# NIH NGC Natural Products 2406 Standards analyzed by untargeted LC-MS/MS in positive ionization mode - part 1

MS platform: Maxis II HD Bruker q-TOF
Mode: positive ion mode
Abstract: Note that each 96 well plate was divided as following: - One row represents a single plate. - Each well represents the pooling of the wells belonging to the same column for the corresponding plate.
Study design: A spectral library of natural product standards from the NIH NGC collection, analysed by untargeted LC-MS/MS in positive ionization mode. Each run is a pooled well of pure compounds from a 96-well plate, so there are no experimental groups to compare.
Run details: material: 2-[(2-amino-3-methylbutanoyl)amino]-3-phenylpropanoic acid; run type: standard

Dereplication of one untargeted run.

{"spectrum_id": 1, "precursor": 308.2224, "charge_state": "1+", "rt_s": 157, "mz_array": [122.057, 123.064, 136.074, 137.020, 179.130, 184.047, 192.140, 193.146, 203.127, 248.201, 262.216, 290.213, 291.219, 308.225], "intensity_array": [8, 11, 27, 5, 8, 5, 19, 12, 5, 5, 6, 14, 14, 100], "ann": ["", "", "C8H10NO+ loss of C10H20O2", "", "", "", "C12H18NO+ loss of C6H12O2", "", "", "C16H26NO+ loss of C2H4O2", "C17H28NO+ loss of CH2O2", "C18H28NO2+ loss of H2O", "", "C18H30NO3+ precursor"]}
Assignment: Ion C18H30NO3+, likely [M+H]+ of C18H29NO3; structure open.

{"spectrum_id": 2, "precursor": 317.1006, "charge_state": "1+", "rt_s": 215, "mz_array": [134.034, 161.022, 172.019, 173.020, 189.017, 190.025, 203.033, 215.031, 217.012, 217.053, 218.021, 230.023, 233.046, 235.025], "intensity_array": [17, 10, 12, 11, 10, 9, 10, 15, 54, 8, 100, 22, 92, 8], "ann": ["", "C9H5O3+ loss of C8H12O3", "", "", "", "", "C11H7O4+ loss of C6H10O2", "", "", "", "", "", "C12H9O5+ loss of C5H8O", "C11H7O6+ loss of C6H10"]}
Assignment: Ion C17H17O6+, likely [M+H]+ of C17H16O6; structure open. Class: Coumarins and derivatives.
Structure candidates for C17H16O6 [M+H]+, most likely first: 0.13 Isobyakangelicol, COc1c2ccoc2c(OCC(=O)C(C)C)c2oc(=O)ccc12 | 0.09 Byakangelicol, COc1c2ccoc2c(OCC2OC2(C)C)c2oc(=O)ccc12 | 0.05 COc1c2occc2c(OCC2OC2(C)C)c2ccc(=O)oc12 | 0.73 other

{"spectrum_id": 3, "precursor": 516.3525, "charge_state": "1+", "rt_s": 246, "mz_array": [85.102, 103.039, 121.061, 131.073, 135.083, 147.066, 165.092, 209.115, 241.141, 247.204, 291.229, 309.167, 373.185, 516.354], "intensity_array": [48, 79, 22, 32, 64, 48, 43, 28, 97, 60, 49, 40, 100, 67], "ann": ["C6H13+", "C4H7O3+", "", "", "", "C6H11O4+", "C10H13O2+", "C12H17O3+", "C13H21O4+", "C17H27O+", "C19H31O2+", "", "C18H29O8+ loss of C9H21N", "C27H50NO8+ precursor"]}
Assignment: Composition C27H50NO8+; not identified further.
